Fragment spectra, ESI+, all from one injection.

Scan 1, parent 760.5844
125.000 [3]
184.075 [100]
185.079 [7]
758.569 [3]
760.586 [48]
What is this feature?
Likely formula C42H82NO8P ([M+H]+, ion C42H83NO8P+). Class: Glycerophospholipids. Confidence 0.96. Eluted at 11.5 min.
Peaks:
  760.586 C42H83NO8P+ precursor
  184.075 C5H15NO4P+

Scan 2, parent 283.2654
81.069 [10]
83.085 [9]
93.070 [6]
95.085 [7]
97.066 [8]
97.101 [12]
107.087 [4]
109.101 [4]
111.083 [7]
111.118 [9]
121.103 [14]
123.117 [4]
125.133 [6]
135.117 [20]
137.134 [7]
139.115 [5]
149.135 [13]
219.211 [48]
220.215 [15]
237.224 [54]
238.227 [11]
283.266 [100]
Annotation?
Composition C18H35O2+; not identified further. Class: Fatty Acyls. Confidence 1.00. Eluted at 11.5 min.
Peaks:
  283.266 C18H35O2+ precursor
  237.224 C16H29O+ loss of C2H6O
  219.211 C16H27+ loss of C2H8O2
  149.135 C11H17+
  137.134 C10H17+
  135.117 C10H15+
  125.133 C9H17+
  123.117 C9H15+
  121.103 C9H13+
  111.118 C8H15+
  109.101 C8H13+
  107.087 C8H11+
  97.101 C7H13+
  97.066 C6H9O+
  95.085 C7H11+
  93.070 C7H9+
  83.085 C6H11+
  81.069 C6H9+

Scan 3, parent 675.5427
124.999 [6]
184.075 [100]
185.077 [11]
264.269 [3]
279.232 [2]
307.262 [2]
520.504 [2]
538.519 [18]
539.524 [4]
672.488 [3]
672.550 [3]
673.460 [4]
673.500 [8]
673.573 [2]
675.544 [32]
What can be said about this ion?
Likely formula C37H75N2O6P ([M+H]+, ion C37H76N2O6P+). Confidence 0.93. Eluted at 11.6 min.
Peaks:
  675.544 C37H76N2O6P+ precursor
  184.075 C5H15NO4P+
  124.999 C4HN2O3+

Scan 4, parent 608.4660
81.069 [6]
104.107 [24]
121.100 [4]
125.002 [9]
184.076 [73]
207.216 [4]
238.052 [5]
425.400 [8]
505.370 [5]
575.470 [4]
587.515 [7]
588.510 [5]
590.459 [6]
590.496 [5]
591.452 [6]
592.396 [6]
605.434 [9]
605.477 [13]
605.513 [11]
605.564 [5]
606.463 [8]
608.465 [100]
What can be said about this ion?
lysophosphatidylcholine; LPC 24:0; C32H66NO7P; [M+H]+. Eluted at 11.6 min.
Peaks:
  608.465 C32H67NO7P+ precursor
  590.459 C32H65NO6P+ loss of H2O
  505.370 C27H54O6P+
  425.400 C27H53O3+
  104.107 C5H14NO+

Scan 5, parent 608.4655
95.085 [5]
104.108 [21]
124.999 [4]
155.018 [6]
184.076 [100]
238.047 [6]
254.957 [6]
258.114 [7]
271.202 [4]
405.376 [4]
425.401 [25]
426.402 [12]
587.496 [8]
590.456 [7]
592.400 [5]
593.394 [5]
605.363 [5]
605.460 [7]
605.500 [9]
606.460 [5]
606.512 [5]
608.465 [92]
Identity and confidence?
LPC 24:0, C32H66NO7P, [M+H]+; lysophosphatidylcholine by its class-specific fragments. Eluted at 11.6 min.
Peaks:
  608.465 C32H67NO7P+ precursor
  590.456 C32H65NO6P+ loss of H2O
  425.401 C27H53O3+
  238.047 C7H13NO6P+
  104.108 C5H14NO+
  95.085 C7H11+

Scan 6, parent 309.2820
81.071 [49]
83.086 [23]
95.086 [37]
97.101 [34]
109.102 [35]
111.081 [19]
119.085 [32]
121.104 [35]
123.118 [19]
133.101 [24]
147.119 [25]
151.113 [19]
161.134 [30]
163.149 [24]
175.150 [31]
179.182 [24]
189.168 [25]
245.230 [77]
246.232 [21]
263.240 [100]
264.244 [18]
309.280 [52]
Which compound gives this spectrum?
Composition C20H37O2+; not identified further. Class: Fatty Acyls. Confidence 1.00. Eluted at 11.6 min.
Peaks:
  309.280 C20H37O2+ precursor
  263.240 C18H31O+ loss of C2H6O
  245.230 C18H29+ loss of C2H8O2
  179.182 C13H23+
  163.149 C12H19+
  161.134 C12H17+
  151.113 C10H15O+
  147.119 C11H15+
  133.101 C10H13+
  123.118 C9H15+
  119.085 C9H11+
  111.081 C7H11O+
  109.102 C8H13+
  97.101 C7H13+
  95.086 C7H11+
  83.086 C6H11+
  81.071 C6H9+

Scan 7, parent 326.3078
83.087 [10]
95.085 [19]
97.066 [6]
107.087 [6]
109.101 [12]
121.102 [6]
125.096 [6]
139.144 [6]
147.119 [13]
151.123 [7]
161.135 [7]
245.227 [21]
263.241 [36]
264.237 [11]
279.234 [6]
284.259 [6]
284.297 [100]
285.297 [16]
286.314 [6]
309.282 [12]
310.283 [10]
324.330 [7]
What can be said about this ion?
Composition C20H40NO2+; not identified further. Confidence 1.00. Eluted at 11.6 min.
Peaks:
  309.282 C20H37O2+ loss of NH3
  284.297 C18H38NO+ loss of C2H2O
  284.259 C17H34NO2+ loss of C3H6
  263.241 C18H31O+ loss of C2H9NO
  245.227 C18H29+ loss of C2H11NO2
  147.119 C11H15+
  125.096 C8H13O+
  121.102 C9H13+
  109.101 C8H13+
  107.087 C8H11+
  97.066 C6H9O+
  95.085 C7H11+
  83.087 C6H11+

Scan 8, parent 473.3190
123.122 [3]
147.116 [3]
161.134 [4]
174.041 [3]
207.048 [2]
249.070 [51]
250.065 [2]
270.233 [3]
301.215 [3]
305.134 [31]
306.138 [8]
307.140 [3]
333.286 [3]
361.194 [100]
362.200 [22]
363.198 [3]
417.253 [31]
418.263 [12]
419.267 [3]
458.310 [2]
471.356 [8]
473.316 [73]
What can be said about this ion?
Likely formula C29H45O3P ([M+H]+, ion C29H46O3P+). Class: Benzene and substituted derivatives. Confidence 0.91. Eluted at 11.6 min.
Peaks:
  473.316 C29H46O3P+ precursor
  361.194 C21H30O3P+
  305.134 C17H22O3P+
Candidates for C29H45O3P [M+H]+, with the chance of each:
  CC(C)(C)c1ccc(OP(C)(=O)Oc2ccc(C(C)(C)C)cc2C(C)(C)C)c(C(C)(C)C)c1 (0.25)
  bis(2,4-ditert-butylphenyl) methyl phosphite, COP(Oc1ccc(C(C)(C)C)cc1C(C)(C)C)Oc1ccc(C(C)(C)C)cc1C(C)(C)C (0.14)
  Cc1cc(C(C)(C)C)c(OP(O)Oc2ccc(C(C)(C)C)cc2C(C)(C)C)c(C(C)(C)C)c1 (0.11)
  something else (0.50)

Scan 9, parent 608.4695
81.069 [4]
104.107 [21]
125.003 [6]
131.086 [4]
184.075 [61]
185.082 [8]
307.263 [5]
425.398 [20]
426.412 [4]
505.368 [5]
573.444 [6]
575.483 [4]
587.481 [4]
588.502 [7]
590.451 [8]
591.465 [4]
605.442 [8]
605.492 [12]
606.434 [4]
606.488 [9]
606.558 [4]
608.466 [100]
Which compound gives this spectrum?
LPC 24:0, C32H66NO7P, [M+H]+; lysophosphatidylcholine by its class-specific fragments. Eluted at 11.6 min.
Peaks:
  608.466 C32H67NO7P+ precursor
  505.368 C27H54O6P+
  426.412 C30H52N+
  425.398 C27H53O3+
  307.263 C20H35O2+
  185.082 C9H13O4+
  184.075 C5H15NO4P+
  131.086 C10H11+
  104.107 C5H14NO+
  81.069 C6H9+

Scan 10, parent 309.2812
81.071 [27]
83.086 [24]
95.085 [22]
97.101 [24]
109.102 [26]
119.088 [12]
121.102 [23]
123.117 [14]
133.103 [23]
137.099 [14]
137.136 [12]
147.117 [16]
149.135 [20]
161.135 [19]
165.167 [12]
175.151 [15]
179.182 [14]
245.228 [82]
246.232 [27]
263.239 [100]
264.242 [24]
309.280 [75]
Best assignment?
Likely formula C20H36O2 ([M+H]+, ion C20H37O2+). Class: Fatty Acyls. Confidence 0.96. Eluted at 11.6 min.
Peaks:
  309.280 C20H37O2+ precursor
  263.239 C18H31O+ loss of C2H6O
  245.228 C18H29+ loss of C2H8O2
  179.182 C13H23+
  161.135 C12H17+
  147.117 C11H15+
  133.103 C10H13+
  123.117 C9H15+
  121.102 C9H13+
  119.088 C9H11+
  109.102 C8H13+
  97.101 C7H13+
  95.085 C7H11+
  83.086 C6H11+
  81.071 C6H9+

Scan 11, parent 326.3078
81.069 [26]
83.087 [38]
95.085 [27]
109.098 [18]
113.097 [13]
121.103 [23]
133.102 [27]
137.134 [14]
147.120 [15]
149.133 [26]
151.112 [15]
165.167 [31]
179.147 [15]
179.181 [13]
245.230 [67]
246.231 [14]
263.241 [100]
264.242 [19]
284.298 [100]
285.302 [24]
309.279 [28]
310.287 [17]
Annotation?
Composition C20H40NO2+; not identified further. Confidence 1.00. Eluted at 11.6 min.
Peaks:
  309.279 C20H37O2+ loss of NH3
  284.298 C18H38NO+ loss of C2H2O
  263.241 C18H31O+ loss of C2H9NO
  245.230 C18H29+ loss of C2H11NO2
  179.181 C13H23+
  165.167 C12H21+
  151.112 C10H15O+
  149.133 C11H17+
  137.134 C10H17+
  133.102 C10H13+
  121.103 C9H13+
  113.097 C7H13O+
  95.085 C7H11+
  83.087 C6H11+
  81.069 C6H9+

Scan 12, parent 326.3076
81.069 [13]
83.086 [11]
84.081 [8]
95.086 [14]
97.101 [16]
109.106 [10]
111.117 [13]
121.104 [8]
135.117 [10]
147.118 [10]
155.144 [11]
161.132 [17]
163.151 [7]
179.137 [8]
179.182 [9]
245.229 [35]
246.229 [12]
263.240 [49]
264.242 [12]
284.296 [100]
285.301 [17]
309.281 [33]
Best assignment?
Composition C20H40NO2+; not identified further. Confidence 1.00. Eluted at 11.7 min.
Peaks:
  309.281 C20H37O2+ loss of NH3
  284.296 C18H38NO+ loss of C2H2O
  263.240 C18H31O+ loss of C2H9NO
  245.229 C18H29+ loss of C2H11NO2
  179.182 C13H23+
  161.132 C12H17+
  155.144 C10H19O+
  147.118 C11H15+
  135.117 C10H15+
  111.117 C8H15+
  97.101 C7H13+
  95.086 C7H11+
  84.081 C5H10N+
  83.086 C6H11+
  81.069 C6H9+

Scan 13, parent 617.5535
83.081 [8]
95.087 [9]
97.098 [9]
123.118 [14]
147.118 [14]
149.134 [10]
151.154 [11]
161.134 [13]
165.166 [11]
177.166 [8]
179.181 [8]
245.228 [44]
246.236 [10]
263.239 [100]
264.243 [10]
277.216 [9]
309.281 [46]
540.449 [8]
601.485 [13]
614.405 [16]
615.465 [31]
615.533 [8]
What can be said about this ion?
Composition C40H73O4+; not identified further. Class: Fatty Acyls. Confidence 0.94. Eluted at 11.7 min.
Peaks:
  309.281 C20H37O2+
  277.216 C18H29O2+
  263.239 C18H31O+
  245.228 C18H29+
  179.181 C13H23+
  177.166 C13H21+
  165.166 C12H21+
  161.134 C12H17+
  149.134 C11H17+
  147.118 C11H15+
  123.118 C9H15+
  95.087 C7H11+

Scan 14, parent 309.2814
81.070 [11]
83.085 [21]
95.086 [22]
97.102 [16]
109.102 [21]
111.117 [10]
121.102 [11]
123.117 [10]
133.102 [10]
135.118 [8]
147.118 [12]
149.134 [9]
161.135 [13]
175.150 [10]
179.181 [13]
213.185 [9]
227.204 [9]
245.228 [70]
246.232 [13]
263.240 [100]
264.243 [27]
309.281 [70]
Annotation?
[M+H]+ of FA 18:2 ethyl ester, C20H36O2; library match, given at the level the spectrum supports. May be an in-source fragment of scan 11. Eluted at 11.7 min.
Peaks:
  309.281 C20H37O2+ precursor
  263.240 C18H31O+ loss of C2H6O
  245.228 C18H29+ loss of C2H8O2
  213.185 C13H25O2+ loss of C7H12
  179.181 C13H23+
  161.135 C12H17+
  149.134 C11H17+
  147.118 C11H15+
  135.118 C10H15+
  133.102 C10H13+
  123.117 C9H15+
  121.102 C9H13+
  111.117 C8H15+
  109.102 C8H13+
  97.102 C7H13+
  95.086 C7H11+
  83.085 C6H11+
  81.070 C6H9+

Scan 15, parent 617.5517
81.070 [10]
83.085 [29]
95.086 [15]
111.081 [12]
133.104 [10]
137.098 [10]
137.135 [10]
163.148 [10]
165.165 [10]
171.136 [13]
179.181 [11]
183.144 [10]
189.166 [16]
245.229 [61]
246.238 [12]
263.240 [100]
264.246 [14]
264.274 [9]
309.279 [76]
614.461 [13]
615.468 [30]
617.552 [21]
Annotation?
Composition C40H73O4+; not identified further. Confidence 0.99. Eluted at 11.7 min.
Peaks:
  617.552 C40H73O4+ precursor
  309.279 C20H37O2+
  263.240 C18H31O+
  245.229 C18H29+
  189.166 C14H21+
  179.181 C13H23+
  165.165 C12H21+
  163.148 C12H19+
  137.098 C9H13O+
  111.081 C7H11O+
  95.086 C7H11+
  83.085 C6H11+
  81.070 C6H9+

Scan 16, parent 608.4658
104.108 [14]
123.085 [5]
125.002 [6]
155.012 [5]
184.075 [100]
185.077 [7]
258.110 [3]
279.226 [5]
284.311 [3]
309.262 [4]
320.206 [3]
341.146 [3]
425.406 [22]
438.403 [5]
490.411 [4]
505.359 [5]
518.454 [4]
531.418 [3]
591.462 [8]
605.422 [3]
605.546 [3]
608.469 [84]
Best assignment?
Lipid: LPC 24:0 (C32H66NO7P, [M+H]+). Branching and the place of the chain on the backbone are not determined. Eluted at 11.7 min.
Peaks:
  608.469 C32H67NO7P+ precursor
  184.075 C5H15NO4P+
  155.012 C3H8O5P+
  125.002 C2H6O4P+
  104.108 C5H14NO+

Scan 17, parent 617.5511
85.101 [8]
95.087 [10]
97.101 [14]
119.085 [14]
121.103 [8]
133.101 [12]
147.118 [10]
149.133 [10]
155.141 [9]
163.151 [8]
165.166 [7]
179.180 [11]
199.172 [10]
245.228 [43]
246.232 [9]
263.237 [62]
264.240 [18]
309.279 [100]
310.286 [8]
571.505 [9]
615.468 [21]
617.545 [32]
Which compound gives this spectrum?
Composition C40H73O4+; not identified further. Confidence 0.99. Eluted at 11.7 min.
Peaks:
  309.279 C20H37O2+
  263.237 C18H31O+
  245.228 C18H29+
  199.172 C12H23O2+
  179.180 C13H23+
  165.166 C12H21+
  163.151 C12H19+
  149.133 C11H17+
  147.118 C11H15+
  133.101 C10H13+
  121.103 C9H13+
  119.085 C9H11+
  97.101 C7H13+
  95.087 C7H11+
  85.101 C6H13+

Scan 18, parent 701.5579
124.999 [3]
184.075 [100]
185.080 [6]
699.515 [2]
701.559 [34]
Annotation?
Lipid SM 34:2;O2 (C39H77N2O6P, [M+H]+); chains and positions are not fixed. Confidence 0.99. Eluted at 11.7 min.
Peaks:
  701.559 C39H78N2O6P+ precursor
  184.075 C5H15NO4P+

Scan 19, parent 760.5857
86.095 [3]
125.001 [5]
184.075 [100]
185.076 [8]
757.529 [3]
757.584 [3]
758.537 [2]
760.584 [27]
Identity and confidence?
phosphatidylcholine; PC 34:1; C42H82NO8P; [M+H]+. Eluted at 11.7 min.
Peaks:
  760.584 C42H83NO8P+ precursor
  125.001 C2H6O4P+

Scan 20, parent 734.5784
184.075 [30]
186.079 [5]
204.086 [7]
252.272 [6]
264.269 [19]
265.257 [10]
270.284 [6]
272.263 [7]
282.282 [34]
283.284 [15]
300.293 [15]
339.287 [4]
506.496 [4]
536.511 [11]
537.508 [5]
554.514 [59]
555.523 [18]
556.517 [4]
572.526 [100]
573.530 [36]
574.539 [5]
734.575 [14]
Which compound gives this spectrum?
Tentative: HexCer 34:0;O4 (C40H79NO10, [M+H]+). (hexosylceramide). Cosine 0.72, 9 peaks. Eluted at 11.8 min.
Peaks:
  734.575 C40H80NO10+ precursor
  572.526 C34H70NO5+
  554.514 C34H68NO4+
  536.511 C34H66NO3+
  300.293 C18H38NO2+
  282.282 C18H36NO+
  272.263 C16H34NO2+
  265.257 C18H33O+
  264.269 C18H34N+
  252.272 C17H34N+

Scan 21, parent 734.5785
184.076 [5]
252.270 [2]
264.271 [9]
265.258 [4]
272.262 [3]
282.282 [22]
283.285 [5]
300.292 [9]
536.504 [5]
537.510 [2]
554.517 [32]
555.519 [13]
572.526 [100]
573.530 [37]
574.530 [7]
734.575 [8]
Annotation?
Likely formula C40H79NO10 ([M+H]+, ion C40H80NO10+). Class: Sphingolipids. Confidence 0.99. Eluted at 11.8 min.
Peaks:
  734.575 C40H80NO10+ precursor
  572.526 C34H70NO5+
  554.517 C34H68NO4+
  536.504 C34H66NO3+
  300.292 C18H38NO2+
  282.282 C18H36NO+
  264.271 C18H34N+
  184.076 C12H10NO+

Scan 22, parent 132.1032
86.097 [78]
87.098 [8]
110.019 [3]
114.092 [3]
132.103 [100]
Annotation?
Likely formula C6H13NO2 ([M+H]+, ion C6H14NO2+). Class: Carboxylic acids and derivatives. Confidence 0.97. Eluted at 11.8 min.
Peaks:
  132.103 C6H14NO2+ precursor
  86.097 C5H12N+ loss of CH2O2
Candidates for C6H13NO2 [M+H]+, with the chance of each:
  Isoleucine, CCC(C)C(N)C(=O)O (0.30)
  something else (0.70)

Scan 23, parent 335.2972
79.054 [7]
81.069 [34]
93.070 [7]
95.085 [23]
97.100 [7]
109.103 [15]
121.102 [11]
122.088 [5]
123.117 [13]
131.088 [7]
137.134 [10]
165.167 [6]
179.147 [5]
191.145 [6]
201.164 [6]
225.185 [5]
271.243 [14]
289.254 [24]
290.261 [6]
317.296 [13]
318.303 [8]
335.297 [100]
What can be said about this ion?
Composition C22H39O2+; not identified further. Class: Fatty Acyls. Confidence 0.97. Eluted at 12.0 min.
Peaks:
  335.297 C22H39O2+ precursor
  289.254 C20H33O+ loss of C2H6O
  271.243 C20H31+ loss of C2H8O2
  225.185 C14H25O2+
  191.145 C13H19O+
  137.134 C10H17+
  123.117 C9H15+
  121.102 C9H13+
  109.103 C8H13+
  95.085 C7H11+
  93.070 C7H9+
  81.069 C6H9+
  79.054 C6H7+

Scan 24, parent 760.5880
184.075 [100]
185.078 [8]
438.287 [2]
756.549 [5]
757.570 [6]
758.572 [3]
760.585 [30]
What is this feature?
[M+H]+ of PC 34:1, C42H82NO8P (rule-based lipid annotation). Eluted at 12.0 min.
Peaks:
  760.585 C42H83NO8P+ precursor
  184.075 C5H15NO4P+

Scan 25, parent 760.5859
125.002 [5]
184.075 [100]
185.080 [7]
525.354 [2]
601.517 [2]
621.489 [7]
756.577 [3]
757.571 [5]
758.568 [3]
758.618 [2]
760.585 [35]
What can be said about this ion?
[M+H]+ of PC 34:1, C42H82NO8P (rule-based lipid annotation). Eluted at 12.0 min.
Peaks:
  760.585 C42H83NO8P+ precursor
  621.489 C34H70O7P+

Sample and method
Species: Mus musculus
Instrument: maXis
Preparation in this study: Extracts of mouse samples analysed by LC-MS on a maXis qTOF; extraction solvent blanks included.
Sample metadata: genotype: Cd8a knockout; model: MUP-uPA
Study: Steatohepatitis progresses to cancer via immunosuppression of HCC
Keywords: HCC, NAFLD, NASH
Repository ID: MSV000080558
